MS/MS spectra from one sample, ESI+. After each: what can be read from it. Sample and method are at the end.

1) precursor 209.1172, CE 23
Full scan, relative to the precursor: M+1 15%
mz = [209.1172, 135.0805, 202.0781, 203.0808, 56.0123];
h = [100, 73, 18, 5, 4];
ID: The ion is C12H17O3+. Estimated probability 0.98. Eluted at 23.8 min.
Peaks: 209.1172 C12H17O3+ (precursor); 135.0805 C9H11O+ loss of C3H6O2

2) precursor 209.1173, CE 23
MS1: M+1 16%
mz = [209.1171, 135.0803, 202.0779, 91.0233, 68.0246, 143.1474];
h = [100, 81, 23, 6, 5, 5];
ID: The ion is C12H17O3+. Estimated probability 0.94. Eluted at 24.0 min.
Peaks: 209.1171 C12H17O3+ (precursor); 135.0803 C9H11O+ loss of C3H6O2

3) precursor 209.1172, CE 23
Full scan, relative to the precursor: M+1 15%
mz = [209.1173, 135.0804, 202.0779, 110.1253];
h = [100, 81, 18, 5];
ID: The ion is C12H17O3+. Estimated probability 0.99. Eluted at 24.7 min.
Peaks: 209.1173 C12H17O3+ (precursor); 135.0804 C9H11O+ loss of C3H6O2

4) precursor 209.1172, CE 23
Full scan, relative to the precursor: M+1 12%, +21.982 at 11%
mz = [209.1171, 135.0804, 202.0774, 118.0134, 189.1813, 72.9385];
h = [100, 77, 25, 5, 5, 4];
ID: The ion is C12H17O3+. Estimated probability 0.98. Eluted at 24.8 min.
Peaks: 209.1171 C12H17O3+ (precursor); 135.0804 C9H11O+ loss of C3H6O2

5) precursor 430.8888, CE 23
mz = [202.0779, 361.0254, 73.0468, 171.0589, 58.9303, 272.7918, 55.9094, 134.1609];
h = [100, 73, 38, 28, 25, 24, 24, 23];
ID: No annotation. Eluted at 25.0 min.

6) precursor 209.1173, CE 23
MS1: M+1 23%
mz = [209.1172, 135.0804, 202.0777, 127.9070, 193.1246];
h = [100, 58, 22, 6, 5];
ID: The ion is C12H17O3+. Estimated probability 0.92. Eluted at 25.2 min.
Peaks: 209.1172 C12H17O3+ (precursor); 135.0804 C9H11O+ loss of C3H6O2

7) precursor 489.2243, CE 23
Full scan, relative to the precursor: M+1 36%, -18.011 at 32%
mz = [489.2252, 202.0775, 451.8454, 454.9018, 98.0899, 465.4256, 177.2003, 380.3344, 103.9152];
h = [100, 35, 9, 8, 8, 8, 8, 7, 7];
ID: No confident match or formula. Eluted at 25.2 min.

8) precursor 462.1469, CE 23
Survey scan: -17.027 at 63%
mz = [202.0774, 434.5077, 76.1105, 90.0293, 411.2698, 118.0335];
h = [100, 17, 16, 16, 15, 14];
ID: Unassigned. Eluted at 25.3 min.

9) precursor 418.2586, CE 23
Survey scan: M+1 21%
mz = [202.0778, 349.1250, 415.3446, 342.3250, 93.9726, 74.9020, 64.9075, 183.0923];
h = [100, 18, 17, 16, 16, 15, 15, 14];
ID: Unknown. Eluted at 25.4 min.

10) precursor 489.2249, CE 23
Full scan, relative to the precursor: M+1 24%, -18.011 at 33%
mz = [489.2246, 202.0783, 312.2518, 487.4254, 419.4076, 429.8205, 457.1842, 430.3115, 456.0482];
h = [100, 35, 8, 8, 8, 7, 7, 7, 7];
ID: No confident match or formula. Eluted at 25.4 min.

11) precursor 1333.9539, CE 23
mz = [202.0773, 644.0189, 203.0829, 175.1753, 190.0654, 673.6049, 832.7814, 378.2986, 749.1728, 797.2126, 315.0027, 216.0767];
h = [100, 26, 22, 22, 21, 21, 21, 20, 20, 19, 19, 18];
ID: No confident match or formula. Eluted at 25.6 min.

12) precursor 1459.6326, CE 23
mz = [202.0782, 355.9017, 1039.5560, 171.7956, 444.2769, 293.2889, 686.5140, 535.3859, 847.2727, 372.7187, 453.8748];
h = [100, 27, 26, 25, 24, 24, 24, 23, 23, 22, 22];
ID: Not annotated. Eluted at 25.7 min.

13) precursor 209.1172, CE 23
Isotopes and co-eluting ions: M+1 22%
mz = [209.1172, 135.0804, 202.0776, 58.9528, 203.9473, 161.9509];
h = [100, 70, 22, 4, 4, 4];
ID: The ion is C12H17O3+. Estimated probability 0.95. Eluted at 25.7 min.
Peaks: 209.1172 C12H17O3+ (precursor); 135.0804 C9H11O+ loss of C3H6O2

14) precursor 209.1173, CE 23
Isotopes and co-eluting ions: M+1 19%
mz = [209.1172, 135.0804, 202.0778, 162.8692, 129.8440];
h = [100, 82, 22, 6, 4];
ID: The ion is C12H17O3+. Estimated probability 0.94. Eluted at 25.9 min.
Peaks: 209.1172 C12H17O3+ (precursor); 135.0804 C9H11O+ loss of C3H6O2

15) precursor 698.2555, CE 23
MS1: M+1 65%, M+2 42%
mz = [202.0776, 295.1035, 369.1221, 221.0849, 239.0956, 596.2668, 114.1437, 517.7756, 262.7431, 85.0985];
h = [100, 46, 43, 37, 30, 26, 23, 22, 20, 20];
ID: No confident match or formula. Eluted at 26.1 min.

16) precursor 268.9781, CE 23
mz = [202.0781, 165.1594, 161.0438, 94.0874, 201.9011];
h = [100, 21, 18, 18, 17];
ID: No annotation. Eluted at 26.2 min.

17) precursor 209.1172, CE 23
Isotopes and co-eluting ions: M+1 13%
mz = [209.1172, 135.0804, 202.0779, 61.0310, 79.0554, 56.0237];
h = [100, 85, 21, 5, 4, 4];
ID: The ion is C12H17O3+. Estimated probability 0.98. Eluted at 26.3 min.
Peaks: 209.1172 C12H17O3+ (precursor); 135.0804 C9H11O+ loss of C3H6O2

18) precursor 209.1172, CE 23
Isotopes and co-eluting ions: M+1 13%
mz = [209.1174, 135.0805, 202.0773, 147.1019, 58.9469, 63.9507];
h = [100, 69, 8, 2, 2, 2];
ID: The ion is C12H17O3+. Estimated probability 0.99. Eluted at 26.4 min.
Peaks: 209.1174 C12H17O3+ (precursor); 135.0805 C9H11O+ loss of C3H6O2

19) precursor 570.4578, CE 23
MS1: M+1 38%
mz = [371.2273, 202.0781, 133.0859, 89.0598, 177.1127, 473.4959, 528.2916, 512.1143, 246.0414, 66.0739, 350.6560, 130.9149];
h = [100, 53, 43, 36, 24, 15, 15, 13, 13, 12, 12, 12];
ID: Ion C29H64NO9+, likely [M+NH4]+ of C29H60O9; structure open. Estimated probability 0.93. Eluted at 26.7 min.
Peaks: 371.2273 C16H35O9+ loss of C13H29N; 177.1127 C8H17O4+; 133.0859 C6H13O3+; 89.0598 C4H9O2+
Chance of each structure for C29H60O9 [M+NH4]+: CCCCCCCCCCCC(C)OCCOCCOCCOCCOCCOCCOCCOCCO: 0.26; CCCCCCCCCCCCCOCCOCCOCCOCCOCCOCCOCCOCCO: 0.07; something else: 0.67

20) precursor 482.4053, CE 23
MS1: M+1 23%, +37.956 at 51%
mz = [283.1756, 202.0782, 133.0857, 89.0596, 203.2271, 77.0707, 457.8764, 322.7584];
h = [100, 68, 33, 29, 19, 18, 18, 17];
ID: Ion C25H56NO7+, likely [M+NH4]+ of C25H52O7; structure open. Estimated probability 0.94. Eluted at 26.9 min.
Peaks: 283.1756 C12H27O7+ loss of C13H29N
Chance of each structure for C25H52O7 [M+NH4]+: CCCCCCCCCCCCCOCCOCCOCCOCCOCCOCCO: 0.12; CCCCCCCCCCCC(C)OCCOCCOCCOCCOCCOCCO (in silico): 0.06; something else: 0.82

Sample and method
Organism: Homo sapiens
Instrument: Thermo Orbitrap Exploris 240
Preparation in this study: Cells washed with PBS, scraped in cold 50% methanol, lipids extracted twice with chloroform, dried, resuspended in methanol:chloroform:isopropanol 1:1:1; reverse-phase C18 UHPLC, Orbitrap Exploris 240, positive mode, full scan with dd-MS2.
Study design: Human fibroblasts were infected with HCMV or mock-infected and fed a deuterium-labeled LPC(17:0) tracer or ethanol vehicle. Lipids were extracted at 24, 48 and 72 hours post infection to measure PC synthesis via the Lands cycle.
Treatment: HCMV infection (TB40/E-GFP)
Strain: HFF-hTERT fibroblasts
Material: cultured fibroblast cells
Time: 24 hours post infection
Data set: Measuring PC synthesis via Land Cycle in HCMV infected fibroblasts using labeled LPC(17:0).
